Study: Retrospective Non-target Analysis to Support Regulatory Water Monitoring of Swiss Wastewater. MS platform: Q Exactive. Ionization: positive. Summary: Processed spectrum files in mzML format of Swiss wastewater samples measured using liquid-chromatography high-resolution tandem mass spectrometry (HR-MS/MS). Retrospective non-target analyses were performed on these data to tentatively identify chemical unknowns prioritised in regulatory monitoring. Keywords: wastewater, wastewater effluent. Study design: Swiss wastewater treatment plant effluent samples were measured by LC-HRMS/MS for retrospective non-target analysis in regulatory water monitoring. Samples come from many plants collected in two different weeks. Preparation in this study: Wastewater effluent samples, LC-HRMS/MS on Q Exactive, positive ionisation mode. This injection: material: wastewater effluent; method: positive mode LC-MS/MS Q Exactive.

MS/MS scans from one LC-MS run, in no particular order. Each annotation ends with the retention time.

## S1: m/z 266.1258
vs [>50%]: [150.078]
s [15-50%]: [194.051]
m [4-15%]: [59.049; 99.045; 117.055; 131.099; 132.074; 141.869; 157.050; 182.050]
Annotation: C11H16N5O3+; most likely C11H15N5O3 as [M+H]+. No structure assigned. Elutes at 8.82 min.
Possible structures for C11H15N5O3 [M+H]+ (probability): N6-Methyl-deoxyadenosine, CNc1ncnc2c1ncn2C1CC(O)C(CO)O1 (0.25); C=C1NC(N)=Nc2c1ncn2C1CC(O)C(CO)O1 (0.03); not listed (0.72)
Assigned peaks: 150.078 C6H8N5+; 117.055 C5H9O3+; 99.045 C5H7O2+; 59.049 C3H7O+

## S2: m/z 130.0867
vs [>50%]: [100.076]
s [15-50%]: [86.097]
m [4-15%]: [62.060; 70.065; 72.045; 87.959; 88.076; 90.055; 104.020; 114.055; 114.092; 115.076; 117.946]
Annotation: C6H12NO2+; most likely C6H11NO2 as [M+H]+. No structure assigned. Elutes at 6.14 min.
Assigned peaks: 114.055 C5H8NO2+; 100.076 C5H10NO+; 90.055 C3H8NO2+; 88.076 C4H10NO+; 86.097 C5H12N+; 72.045 C3H6NO+; 70.065 C4H8N+; 62.060 C2H8NO+

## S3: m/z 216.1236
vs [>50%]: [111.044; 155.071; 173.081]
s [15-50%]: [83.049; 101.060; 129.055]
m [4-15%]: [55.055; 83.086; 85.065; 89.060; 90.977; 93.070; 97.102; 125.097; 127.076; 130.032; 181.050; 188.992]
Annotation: The ion is C10H18NO4+. Elutes at 8.25 min.
Assigned peaks: 173.081 C8H13O4+; 155.071 C8H11O3+; 129.055 C6H9O3+; 127.076 C7H11O2+; 125.097 C8H13O+; 111.044 C6H7O2+; 101.060 C5H9O2+; 97.102 C7H13+; 93.070 C7H9+; 89.060 C4H9O2+; 85.065 C5H9O+; 83.086 C6H11+; 83.049 C5H7O+; 55.055 C4H7+

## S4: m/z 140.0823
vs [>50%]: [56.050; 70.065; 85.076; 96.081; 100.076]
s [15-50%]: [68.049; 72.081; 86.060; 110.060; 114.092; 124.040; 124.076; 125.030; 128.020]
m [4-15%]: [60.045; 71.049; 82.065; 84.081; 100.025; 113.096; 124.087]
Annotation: The ion is C6H10N3O+. Elutes at 6.83 min.
Assigned peaks: 100.076 C5H10NO+; 86.060 C4H8NO+; 85.076 C4H9N2+; 84.081 C5H10N+; 82.065 C5H8N+; 72.081 C4H10N+; 71.049 C4H7O+; 70.065 C4H8N+; 68.049 C4H6N+; 60.045 C2H6NO+; 56.050 C3H6N+

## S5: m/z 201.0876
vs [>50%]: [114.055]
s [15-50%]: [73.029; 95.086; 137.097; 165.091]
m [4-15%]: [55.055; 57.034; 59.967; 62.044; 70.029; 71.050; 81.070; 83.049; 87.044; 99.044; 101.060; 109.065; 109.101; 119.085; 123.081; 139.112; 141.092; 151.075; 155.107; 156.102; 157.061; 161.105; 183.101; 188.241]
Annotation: The ion is C8H13N2O4+. Elutes at 6.65 min.
Assigned peaks: 157.061 C6H9N2O3+; 114.055 C5H8NO2+; 109.065 C7H9O+; 101.060 C5H9O2+; 99.044 C5H7O2+; 95.086 C7H11+; 87.044 C4H7O2+; 83.049 C5H7O+; 81.070 C6H9+; 73.029 C3H5O2+; 71.050 C4H7O+; 70.029 C3H4NO+; 57.034 C3H5O+; 55.055 C4H7+

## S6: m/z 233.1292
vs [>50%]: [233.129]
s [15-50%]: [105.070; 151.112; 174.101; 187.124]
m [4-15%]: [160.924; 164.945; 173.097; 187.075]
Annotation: C13H17N2O2+; most likely C13H16N2O2 as [M+H]+. No structure assigned. Elutes at 9.52 min.
Possible structures for C13H16N2O2 [M+H]+ (probability): Pirmagrel, O=C(O)CCCCCc1cccc2cncn12 (0.26); not listed (0.74)
Assigned peaks: 233.129 C13H17N2O2+ (precursor); 187.124 C12H15N2+; 173.097 C12H13O+; 151.112 C10H15O+; 105.070 C8H9+

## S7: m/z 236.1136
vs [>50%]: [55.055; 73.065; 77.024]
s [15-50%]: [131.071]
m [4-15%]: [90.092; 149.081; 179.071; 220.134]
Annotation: The ion is C9H18NO6+. Elutes at 10.12 min.
Assigned peaks: 149.081 C6H13O4+; 131.071 C6H11O3+; 77.024 C2H5O3+; 73.065 C4H9O+; 55.055 C4H7+

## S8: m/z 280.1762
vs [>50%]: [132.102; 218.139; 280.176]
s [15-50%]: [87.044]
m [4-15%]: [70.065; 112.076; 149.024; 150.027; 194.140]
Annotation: Best formula C12H25NO6 as [M+H]+; not identified further. Elutes at 3.76 min.
Assigned peaks: 280.176 C12H26NO6+ (precursor); 218.139 C10H20NO4+; 194.140 C8H20NO4+; 132.102 C6H14NO2+; 112.076 C6H10NO+; 87.044 C4H7O2+; 70.065 C4H8N+

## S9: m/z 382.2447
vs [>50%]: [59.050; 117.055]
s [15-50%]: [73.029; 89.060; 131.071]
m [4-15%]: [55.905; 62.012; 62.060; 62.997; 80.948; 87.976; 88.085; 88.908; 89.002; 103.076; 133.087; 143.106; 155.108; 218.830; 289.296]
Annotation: C17H36NO8+; most likely C17H32O8 as [M+NH4]+. No structure assigned. Elutes at 11.28 min.
Assigned peaks: 155.108 C9H15O2+; 143.106 C8H15O2+; 133.087 C6H13O3+; 131.071 C6H11O3+; 117.055 C5H9O3+; 103.076 C5H11O2+; 89.060 C4H9O2+; 73.029 C3H5O2+; 59.050 C3H7O+

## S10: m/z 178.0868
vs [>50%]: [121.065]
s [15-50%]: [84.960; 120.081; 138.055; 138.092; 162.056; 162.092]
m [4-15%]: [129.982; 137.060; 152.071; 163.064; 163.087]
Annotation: The ion is C10H12NO2+. Elutes at 8.22 min.
Assigned peaks: 163.064 C9H9NO2+•; 162.056 C9H8NO2+; 152.071 C8H10NO2+; 138.055 C7H8NO2+; 137.060 C8H9O2+; 121.065 C8H9O+; 120.081 C8H10N+

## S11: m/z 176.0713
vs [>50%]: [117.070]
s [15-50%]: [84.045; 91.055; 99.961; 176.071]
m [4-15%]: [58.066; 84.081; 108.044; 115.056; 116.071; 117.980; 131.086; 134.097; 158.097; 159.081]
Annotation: The ion is C10H10NO2+. Elutes at 12.60 min.
Assigned peaks: 176.071 C10H10NO2+ (precursor); 117.070 C9H9+; 108.044 C6H6NO+; 91.055 C7H7+; 84.045 C4H6NO+

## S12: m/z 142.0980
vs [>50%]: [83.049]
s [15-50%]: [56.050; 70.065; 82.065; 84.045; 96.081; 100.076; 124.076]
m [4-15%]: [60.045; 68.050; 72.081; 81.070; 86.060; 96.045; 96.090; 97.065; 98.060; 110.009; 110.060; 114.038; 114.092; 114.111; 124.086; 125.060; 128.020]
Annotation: C6H12N3O+; most likely C6H11N3O as [M+H]+. No structure assigned. Elutes at 6.08 min.
Assigned peaks: 124.086 C6H10N3+; 100.076 C5H10NO+; 98.060 C5H8NO+; 96.045 C5H6NO+; 86.060 C4H8NO+; 84.045 C4H6NO+; 83.049 C5H7O+; 82.065 C5H8N+; 72.081 C4H10N+; 70.065 C4H8N+; 68.050 C4H6N+; 60.045 C2H6NO+; 56.050 C3H6N+
